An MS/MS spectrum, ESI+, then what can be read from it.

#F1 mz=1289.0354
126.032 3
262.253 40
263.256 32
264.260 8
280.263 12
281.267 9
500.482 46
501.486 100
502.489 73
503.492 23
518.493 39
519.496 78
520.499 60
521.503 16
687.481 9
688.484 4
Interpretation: No confident match or formula. Elutes at 1233 s.

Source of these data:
Species named by the depositors: Bathymodiolus antarcticus|1684310
MS platform: Q Exactive
Preparation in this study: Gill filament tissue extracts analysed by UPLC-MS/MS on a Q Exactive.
Material: gill filament
Project: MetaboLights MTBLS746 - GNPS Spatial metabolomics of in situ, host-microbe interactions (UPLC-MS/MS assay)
